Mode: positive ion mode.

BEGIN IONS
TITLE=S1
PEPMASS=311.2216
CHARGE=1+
55.054 427 C4H7+
67.054 687 C5H7+
69.070 351 C5H9+
79.054 471 C6H7+
81.070 786 C6H9+
91.054 425 C7H7+
93.070 779 C7H9+
95.086 695 C7H11+
105.070 329 C8H9+
107.085 605 C8H11+
109.101 334 C8H13+
119.086 390 C9H11+
275.200 999 C18H27O2+
293.211 745 C18H29O3+
END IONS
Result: Ion formula C18H31O4+; adduct and structure open. RT = 5.3 min

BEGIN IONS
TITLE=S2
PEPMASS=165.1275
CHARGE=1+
67.054 252 C5H7+
79.054 291 C6H7+
81.070 520 C6H9+
91.054 322 C7H7+
93.070 317 C7H9+
95.085 159 C7H11+
105.070 459 C8H9+
107.085 215 C8H11+
109.065 160 C7H9O+
119.085 383 C9H11+
120.081 224
121.101 506 C9H13+
147.117 895 C11H15+
165.127 999 C11H17O+ precursor
END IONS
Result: Precursor ion composition C11H17O+; no structure assigned. RT = 5.3 min

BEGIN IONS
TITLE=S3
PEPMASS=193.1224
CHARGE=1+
67.054 380 C5H7+
79.054 289 C6H7+
81.070 245 C6H9+
91.054 478 C7H7+
93.070 280 C7H9+
105.070 469 C8H9+
109.064 210 C7H9O+
119.085 439 C9H11+
133.101 646 C10H13+
147.117 786 C11H15+
149.096 221 C10H13O+
157.101 569 C12H13+
175.111 869 C12H15O+
193.122 999 C12H17O2+ precursor
END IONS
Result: Ion formula C12H17O2+; adduct and structure open. RT = 5.3 min

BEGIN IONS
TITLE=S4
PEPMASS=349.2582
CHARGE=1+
55.054 389 C4H7+
67.054 832 C5H7+
69.070 418 C5H9+
79.054 326 C6H7+
81.070 948 C6H9+
93.070 500 C7H9+
95.085 597 C7H11+
107.085 277 C8H11+
109.101 484 C8H13+
121.101 319 C9H13+
123.117 282 C9H15+
135.117 342 C10H15+
277.216 948
295.226 999 C18H31O3+
END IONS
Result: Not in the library, but it fragments like FA 18:1;O2 offset by +34.0055 = +H2O2. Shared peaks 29, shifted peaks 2. So [M+H]+ of C18H36O6. The scaffold is a hypothesis. RT = 5.3 min

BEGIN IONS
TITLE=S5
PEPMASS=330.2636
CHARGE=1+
55.054 594 C4H7+
67.054 500 C5H7+
71.085 659 C5H11+
81.070 519 C6H9+
83.086 371 C6H11+
93.070 325 C7H9+
95.085 355 C7H11+
97.101 579 C7H13+
99.080 553 C6H11O+
107.086 353 C8H11+
125.096 566 C8H13O+
189.112 765 C9H17O4+
277.216 999 C18H29O2+
295.226 390 C18H31O3+
END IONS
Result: Ion formula C18H36NO4+; adduct and structure open. RT = 5.4 min

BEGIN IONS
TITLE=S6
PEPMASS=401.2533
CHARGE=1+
55.054 550 C4H7+
67.054 641 C5H7+
79.054 519 C6H7+
81.070 999 C6H9+
93.070 658 C7H9+
95.085 566 C7H11+
97.065 523 C6H9O+
97.101 493 C7H13+
107.085 545 C8H11+
125.096 459 C8H13O+
189.112 382 C9H17O4+
195.138 938 C12H19O2+
213.148 676 C12H21O3+
383.243 484 C21H35O6+
END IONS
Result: Likely formula C21H36O7 ([M+H]+, ion C21H37O7+). RT = 5.4 min

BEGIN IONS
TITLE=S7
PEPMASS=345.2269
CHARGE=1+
55.054 420 C4H7+
67.054 584 C5H7+
79.054 469 C6H7+
81.070 588 C6H9+
83.085 399 C6H11+
91.054 357 C7H7+
93.070 632 C7H9+
95.085 764 C7H11+
105.070 376 C8H9+
107.085 412 C8H11+
119.085 341 C9H11+
273.184 413 C18H25O2+
291.195 999 C18H27O3+
309.205 410 C18H29O4+
END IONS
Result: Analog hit: FA 18:2;O3 | [M+H-H2O]+ | delta +34.0055 | +H2O2. 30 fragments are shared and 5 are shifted. That gives C18H33O6+. The link is tentative. RT = 5.4 min

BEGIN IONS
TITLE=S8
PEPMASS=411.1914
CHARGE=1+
106.065 126 C7H8N+
121.028 202 C7H5O2+
148.076 356 C9H10NO+
166.086 999 C9H12NO2+
224.107 51 C15H14NO+
226.086 60 C14H12NO2+
244.120 45
268.096 62 C16H14NO3+
273.159 213 C16H21N2O2+
286.106 138
287.139 45 C16H19N2O3+
291.170 251 C16H23N2O3+
305.149 61 C16H21N2O4+
393.180 46 C23H25N2O4+
END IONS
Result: Likely formula C23H26N2O5 ([M+H]+, ion C23H27N2O5+). RT = 5.4 min

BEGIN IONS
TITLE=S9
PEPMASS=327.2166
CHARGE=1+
55.054 357 C4H7+
67.054 482 C5H7+
79.054 444 C6H7+
81.070 408 C6H9+
91.054 304 C7H7+
93.070 442 C7H9+
95.085 657 C7H11+
107.085 334 C8H11+
121.101 258 C9H13+
123.080 336 C8H11O+
131.085 303 C10H11+
273.184 512 C18H25O2+
291.195 999 C18H27O3+
309.204 278
END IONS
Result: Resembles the [M+H-H2O]+ spectrum of FA 18:2;O3 (m/z 311.2217); the precursor differs by +O. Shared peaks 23, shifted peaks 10. Ion formula C18H31O5+. The scaffold is a hypothesis. RT = 5.4 min

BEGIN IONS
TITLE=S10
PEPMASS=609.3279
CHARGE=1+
120.081 50 C8H10N+
124.076 226 C7H10NO+
136.075 32
136.112 26
138.091 72 C8H12NO+
164.070 79 C9H10NO2+
180.102 999 C10H14NO2+
181.105 31
182.082 29
287.138 31
303.170 396 C17H23N2O3+
317.148 25
484.245 76 C26H34N3O6+
END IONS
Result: Likely formula C33H44N4O7 ([M+H]+, ion C33H45N4O7+). RT = 5.4 min.
Ranked candidates for C33H44N4O7 [M+H]+: CCC1=C(C)C(Cc2[nH]c(Cc3[nH]c(CC4NC(=O)C(C)=C4CCO)c(C)c3CCC(=O)O)c(CCC(=O)O)c2C)NC1=O 30% | CC=C1C(=O)NC(Cc2[nH]c(Cc3[nH]c(=CC4NC(=O)C(C)C4CC)c(=CO)c3CCC(=O)O)c(CCC(=O)O)c2C)C1C 5% | other 65%

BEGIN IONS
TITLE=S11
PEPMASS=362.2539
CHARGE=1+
55.054 412 C4H7+
67.054 799 C5H7+
79.054 457 C6H7+
81.070 652 C6H9+
83.085 431 C6H11+
91.054 383 C7H7+
93.070 614 C7H9+
95.086 667 C7H11+
107.085 436 C8H11+
109.101 651 C8H13+
173.117 502 C9H17O3+
273.185 406 C18H25O2+
291.195 999 C18H27O3+
309.205 647
END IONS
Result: Ion formula C18H36NO6+; adduct and structure open. RT = 5.5 min

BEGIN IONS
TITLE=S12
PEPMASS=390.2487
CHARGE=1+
67.054 429 C5H7+
79.054 364 C6H7+
81.070 511 C6H9+
91.054 298 C7H7+
93.070 496 C7H9+
95.085 429 C7H11+
107.085 515 C8H11+
109.101 299 C8H13+
121.101 379 C9H13+
273.185 340 C18H25O2+
291.195 453 C18H27O3+
319.190 692 C19H27O4+
337.200 999 C19H29O5+
355.211 380 C19H31O6+
END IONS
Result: Likely formula C19H32O7 ([M+NH4]+, ion C19H36NO7+). RT = 5.5 min

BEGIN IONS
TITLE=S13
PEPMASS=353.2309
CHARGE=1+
55.054 678 C4H7+
81.070 399 C6H9+
83.049 497 C5H7O+
91.054 337 C7H7+
93.070 999 C7H9+
99.080 333 C6H11O+
101.060 771 C5H9O2+
105.070 290 C8H9+
111.044 759 C6H7O2+
129.055 328 C6H9O3+
157.101 314 C12H13+
189.164 552 C14H21+
207.174 497 C14H23O+
317.211 437 C20H29O3+
END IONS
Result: Ion formula C20H33O5+; adduct and structure open. RT = 5.5 min

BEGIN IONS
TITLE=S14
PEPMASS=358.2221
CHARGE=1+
67.054 343 C5H7+
71.085 381 C5H11+
81.070 370 C6H9+
93.070 350 C7H9+
95.085 339 C7H11+
107.085 306 C8H11+
119.085 316 C9H11+
224.128 761 C12H18NO3+
260.149 414 C12H22NO5+
287.163 472 C18H23O3+
305.175 463 C18H25O4+
322.201 999 C18H28NO4+
323.185 538 C18H27O5+
340.212 651 C18H30NO5+
END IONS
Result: Ion formula C18H32NO6+; adduct and structure open. RT = 5.6 min

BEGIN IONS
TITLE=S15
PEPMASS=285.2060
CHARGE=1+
67.054 322 C5H7+
71.085 639 C5H11+
79.054 549 C6H7+
81.070 260 C6H9+
91.054 280 C7H7+
95.085 306 C7H11+
99.080 622 C6H11O+
107.085 999 C8H11+
119.086 320 C9H11+
133.101 288 C10H13+
141.127 262 C9H17O+
203.179 679 C15H23+
221.189 215 C15H25O+
249.184 304 C16H25O2+
END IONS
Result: Likely formula C16H28O4 ([M+H]+, ion C16H29O4+). RT = 5.6 min

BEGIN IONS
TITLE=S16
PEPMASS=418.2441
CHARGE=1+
55.054 641 C4H7+
67.054 622 C5H7+
79.054 511 C6H7+
81.070 689 C6H9+
83.085 420 C6H11+
93.070 506 C7H9+
95.085 489 C7H11+
97.101 668 C7H13+
107.086 590 C8H11+
125.096 589 C8H13O+
189.112 441 C9H17O4+
293.211 999 C18H29O3+
347.185 379 C20H27O5+
365.195 359 C20H29O6+
END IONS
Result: Ion formula C20H36NO8+; adduct and structure open. RT = 5.6 min

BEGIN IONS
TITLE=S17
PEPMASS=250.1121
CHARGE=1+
69.070 232 C5H9+
134.046 187 C5H4N5+
152.056 32
165.023 97 C6H5N4S+
182.049 999 C6H8N5S+
194.049 144 C7H8N5S+
250.112 594 C11H16N5S+ precursor
END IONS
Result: Ion formula C11H16N5S+; adduct and structure open. RT = 5.6 min

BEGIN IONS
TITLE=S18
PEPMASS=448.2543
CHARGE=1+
55.054 275 C4H7+
67.054 256 C5H7+
79.054 275 C6H7+
81.070 288 C6H9+
93.070 214 C7H9+
97.101 282 C7H13+
107.086 198 C8H11+
109.028 254 C6H5O2+
125.096 248 C8H13O+
189.112 269 C9H17O4+
197.117 293 C11H17O3+
207.101 204 C12H15O3+
215.127 329 C11H19O4+
225.112 999 C12H17O4+
END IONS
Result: Likely formula C21H34O9 ([M+NH4]+, ion C21H38NO9+). RT = 5.6 min

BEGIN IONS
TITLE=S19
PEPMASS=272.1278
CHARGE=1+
120.081 103 C8H10N+
134.096 57 C9H12N+
179.094 31 C10H13NO2+•
194.096 27 C14H12N+
196.112 58 C14H14N+
197.083 23 C13H11NO+•
198.091 42 C13H12NO+
199.099 33 C13H13NO+•
212.107 98 C14H14NO+
213.115 27 C14H15NO+•
226.122 22 C15H16NO+
254.117 104 C16H16NO2+
257.104 65 C15H15NO3+•
272.128 999 C16H18NO3+ precursor
END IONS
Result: Ion formula C16H18NO3+; adduct and structure open. RT = 5.6 min

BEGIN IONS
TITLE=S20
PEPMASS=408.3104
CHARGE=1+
67.054 73 C5H7+
81.070 127 C6H9+
93.070 105 C7H9+
95.085 125 C7H11+
105.070 127 C8H9+
107.085 139 C8H11+
119.085 123 C9H11+
131.085 74 C10H11+
133.101 103 C10H13+
145.101 117 C11H13+
159.117 104 C12H15+
213.164 96 C16H21+
355.262 999 C24H35O2+
373.273 467 C24H37O3+
END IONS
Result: Ion formula C24H42NO4+; adduct and structure open. RT = 5.6 min.
Ranked candidates for C24H38O4 [M+NH4]+: Apocholic acid, CC(CCC(=O)O)C1CCC2=C3CCC4CC(O)CCC4(C)C3CC(O)C21C 37% | 7alpha-hydroxy-3-oxo-5beta-cholan-24-oate, CC(CCC(=O)O)C1CCC2C3C(O)CC4CC(=O)CCC4(C)C3CCC12C 7% | other 56%

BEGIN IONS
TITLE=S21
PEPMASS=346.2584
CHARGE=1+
55.054 379 C4H7+
67.054 575 C5H7+
79.054 500 C6H7+
81.070 770 C6H9+
91.054 425 C7H7+
93.070 473 C7H9+
95.085 438 C7H11+
105.070 332 C8H9+
107.085 460 C8H11+
119.085 325 C9H11+
121.101 351 C9H13+
133.101 393 C10H13+
275.200 999 C18H27O2+
293.210 680 C18H29O3+
END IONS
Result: Likely formula C18H32O5 ([M+NH4]+, ion C18H36NO5+). RT = 5.6 min

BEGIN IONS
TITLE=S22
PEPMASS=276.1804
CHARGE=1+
67.054 152
83.049 190 C5H7O+
93.070 131 C7H9+
111.044 416 C6H7O2+
111.080 133 C7H11O+
135.117 162 C10H15+
153.127 260 C10H17O+
163.112 364 C11H15O+
181.122 404 C11H17O2+
191.106 379 C12H15O2+
209.117 187 C12H17O3+
227.127 999 C12H19O4+
241.143 639 C13H21O4+
245.138 128
END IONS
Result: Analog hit: 4-Oxododecanedioic acid | O=C(O)CCCCCCCC(=O)CCC(=O)O | [M+NH4]+ | delta +14.0157 | +CH2. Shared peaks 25, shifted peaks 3. That gives C13H22O5 ([M+NH4]+). The link is tentative. RT = 5.6 min

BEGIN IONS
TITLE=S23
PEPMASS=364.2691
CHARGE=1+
55.054 366 C4H7+
67.054 606 C5H7+
79.054 281 C6H7+
81.070 447 C6H9+
83.085 285 C6H11+
93.070 328 C7H9+
95.085 445 C7H11+
109.101 344 C8H13+
121.101 232 C9H13+
139.112 416 C9H15O+
173.117 357 C9H17O3+
211.133 433
275.200 241 C18H27O2+
293.211 999 C18H29O3+
END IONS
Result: Likely formula C18H34O6 ([M+NH4]+, ion C18H38NO6+). RT = 5.6 min

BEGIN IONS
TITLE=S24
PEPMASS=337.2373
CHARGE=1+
67.054 500 C5H7+
79.054 395 C6H7+
81.070 454 C6H9+
87.044 353 C4H7O2+
91.054 425 C7H7+
93.070 397 C7H9+
105.070 458 C8H9+
107.085 305 C8H11+
119.085 352 C9H11+
129.070 311 C10H9+
131.085 453 C10H11+
283.205 318 C20H27O+
301.215 999 C20H29O2+
319.224 555
END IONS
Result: Ion formula C20H33O4+; adduct and structure open. RT = 5.7 min.
Ranked candidates: dinoprost, CCCCCC(O)C=CC1C(O)CC(O)C1CC=CCCCC(=O)O as [M+H-H2O]+ 30% | PGB1, CCCCCC(O)C=CC1=C(CCCCCCC(=O)O)C(=O)CC1 as [M+H]+ 26% | Prostaglandin F2-alpha 1,11-lactone, CCCCCC(O)C=CC1C2CC(O)C1CC=CCCCC(=O)O2 as [M+H]+ 4% | other 40%

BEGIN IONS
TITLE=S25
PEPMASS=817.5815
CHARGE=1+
81.070 185 C6H9+
93.070 124 C7H9+
95.085 130 C7H11+
105.070 149 C8H9+
107.085 140 C8H11+
119.085 140 C9H11+
133.101 149 C10H13+
135.117 116 C10H15+
145.101 124 C11H13+
147.117 148 C11H15+
159.117 277 C12H15+
161.133 131 C12H17+
355.262 999 C24H35O2+
373.273 831 C24H37O3+
END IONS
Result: Ion formula C48H81O10+; adduct and structure open. Class: Steroids and steroid derivatives. RT = 5.7 min.
Ranked candidates for C24H40O5 [2M+H]+: Muricholic acid, CC(CCC(=O)O)C1CCC2C3C(O)C(O)C4CC(O)CCC4(C)C3CCC12C 30% | 3a,4b,7a-trihydroxy-5b-cholanoic acid, CC(CCC(=O)O)C1CCC2C3C(O)CC4C(O)C(O)CCC4(C)C3CCC12C 3% | other 67%

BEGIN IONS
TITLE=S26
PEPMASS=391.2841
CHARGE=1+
81.070 280 C6H9+
93.070 194 C7H9+
95.085 247 C7H11+
105.070 249 C8H9+
107.085 252 C8H11+
119.086 218 C9H11+
121.101 159 C9H13+
133.101 204 C10H13+
145.101 174 C11H13+
147.117 200 C11H15+
159.117 341 C12H15+
337.252 173 C24H33O+
355.262 999 C24H35O2+
373.272 271 C24H37O3+
END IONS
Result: Likely formula C24H38O4 ([M+H]+, ion C24H39O4+). Class: Steroids and steroid derivatives. RT = 5.7 min.
Ranked candidates for C24H38O4 [M+H]+: CC(CCC(=O)O)C1CCC2C3CC(=O)C4CC(O)CCC4(C)C3CCC12C 9% | 3beta,7beta-Dihydroxychol-5-en-24-oic Acid, CC(CCC(=O)O)C1CCC2C3C(O)C=C4CC(O)CCC4(C)C3CCC12C 5% | other 86%

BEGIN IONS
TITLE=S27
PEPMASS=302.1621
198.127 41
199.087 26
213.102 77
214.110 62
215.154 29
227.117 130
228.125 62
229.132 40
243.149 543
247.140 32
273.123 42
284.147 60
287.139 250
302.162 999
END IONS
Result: Not annotated. RT = 5.7 min

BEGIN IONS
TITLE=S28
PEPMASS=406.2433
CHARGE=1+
55.054 325 C4H7+
67.054 335 C5H7+
79.054 98 C6H7+
81.070 173 C6H9+
83.085 295 C6H11+
95.086 99 C7H11+
97.101 537 C7H13+
107.085 156 C8H11+
109.101 415 C8H13+
125.096 510 C8H13O+
155.106 414 C9H15O2+
171.101 320 C9H15O3+
173.117 644 C9H17O3+
189.112 999 C9H17O4+
END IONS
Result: Likely formula C19H32O8 ([M+NH4]+, ion C19H36NO8+). RT = 5.7 min.
Ranked candidates for C19H32O8 [M+NH4]+: 9-(8-carboxyoctanoyloxymethoxy)-9-oxononanoic acid, O=C(O)CCCCCCCC(=O)OCOC(=O)CCCCCCCC(=O)O 20% | O=C(O)CCCCCCCC(=O)OC(CCCCCCCC(=O)O)C(=O)O (in silico) 3% | other 77%

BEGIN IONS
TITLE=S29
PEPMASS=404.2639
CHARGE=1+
67.054 191 C5H7+
79.054 155 C6H7+
81.070 207 C6H9+
93.070 190 C7H9+
95.085 145 C7H11+
107.085 135
121.101 152 C9H13+
133.101 132 C10H13+
287.200 179 C19H27O2+
305.211 169 C19H29O3+
315.194 151 C20H27O3+
333.205 561 C20H29O4+
351.216 999 C20H31O5+
369.227 215 C20H33O6+
END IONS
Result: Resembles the [M+NH4]+ spectrum of alprostadil (CCCCCC(O)C=CC1C(O)CC(=O)C1CCCCCCC(=O)O, m/z 372.2744); the precursor differs by +O2. 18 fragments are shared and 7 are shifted. Likely C20H34O7, observed as [M+NH4]+. The scaffold is a hypothesis. RT = 5.7 min

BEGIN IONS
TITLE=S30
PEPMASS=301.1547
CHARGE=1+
55.018 71 C3H3O+
120.081 46 C8H10N+
202.123 44 C13H16NO+
213.102 72 C13H13N2O+
227.118 118 C14H15N2O+
228.125 49
231.112 150 C13H15N2O2+
241.133 80 C15H17N2O+
242.141 46
246.136 271 C14H18N2O2+•
247.144 148 C14H19N2O2+
257.164 185 C16H21N2O+
283.144 482 C17H19N2O2+
301.154 999 C17H21N2O3+ precursor
END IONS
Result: Likely formula C17H20N2O3 ([M+H]+, ion C17H21N2O3+). RT = 5.7 min.
Ranked candidates for C17H20N2O3 [M+H]+: C=CC1=C(C)C(=O)NC1=CC1=NC(C)C(CCC(=O)O)=C1C 17% | C=CC1=C(C)C(=Cc2[nH]c(C)c(CCC(=O)O)c2C)NC1=O 6% | other 77%

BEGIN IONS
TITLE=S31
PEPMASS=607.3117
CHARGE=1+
106.065 86 C7H8N+
124.076 23
148.076 464 C9H10NO+
164.070 40 C9H10NO2+
166.086 999 C9H12NO2+
180.102 57 C10H14NO2+
273.159 73 C16H21N2O2+
291.170 366 C16H23N2O3+
301.154 47 C17H21N2O3+
303.169 24
607.310 22 C33H43N4O7+ precursor
END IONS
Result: Ion formula C33H43N4O7+; adduct and structure open. RT = 5.7 min

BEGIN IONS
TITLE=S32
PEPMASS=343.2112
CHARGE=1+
55.018 636
55.054 695 C4H7+
67.054 780 C5H7+
81.070 999 C6H9+
93.070 655 C7H9+
95.085 830 C7H11+
97.065 800 C6H9O+
105.070 621 C8H9+
123.080 603 C8H11O+
125.096 681 C8H13O+
261.185 708 C17H25O2+
289.180 755 C18H25O3+
307.191 905 C18H27O4+
325.200 649 C18H29O5+
END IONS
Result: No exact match. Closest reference: FA 18:2;O3 ([M+H-H2O]+ 311.2217), shifted by +31.9898 (+O2). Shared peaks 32, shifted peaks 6. That gives C18H31O6+. Likely change: two more oxygens. The scaffold is a hypothesis. RT = 5.7 min

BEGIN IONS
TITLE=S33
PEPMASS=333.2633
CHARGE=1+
55.054 184 C4H7+
67.054 698 C5H7+
69.070 235 C5H9+
79.054 173 C6H7+
81.070 925 C6H9+
93.070 229 C7H9+
95.086 589 C7H11+
109.101 262 C8H13+
113.096 143 C7H13O+
121.101 154 C9H13+
123.117 250 C9H15+
261.221 158 C18H29O+
279.232 999 C18H31O2+
297.242 158 C18H33O3+
END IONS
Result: Likely formula C18H36O5 ([M+H]+, ion C18H37O5+). RT = 5.8 min.
Ranked candidates for C18H36O5 [M+H]+: CCCCCC(O)C(O)CC(O)CCCCCCCCC(=O)O (in silico) 5% | 9,10,13-trihydroxystearic acid, CCCCCC(O)CCC(O)C(O)CCCCCCCC(=O)O 4% | 9,12,13-trihydroxyoctadecanoic acid, CCCCCC(O)C(O)CCC(O)CCCCCCCC(=O)O (in silico) 3% | other 88%

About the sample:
Species: Mus musculus
Mass spectrometer: Q Exactive
Study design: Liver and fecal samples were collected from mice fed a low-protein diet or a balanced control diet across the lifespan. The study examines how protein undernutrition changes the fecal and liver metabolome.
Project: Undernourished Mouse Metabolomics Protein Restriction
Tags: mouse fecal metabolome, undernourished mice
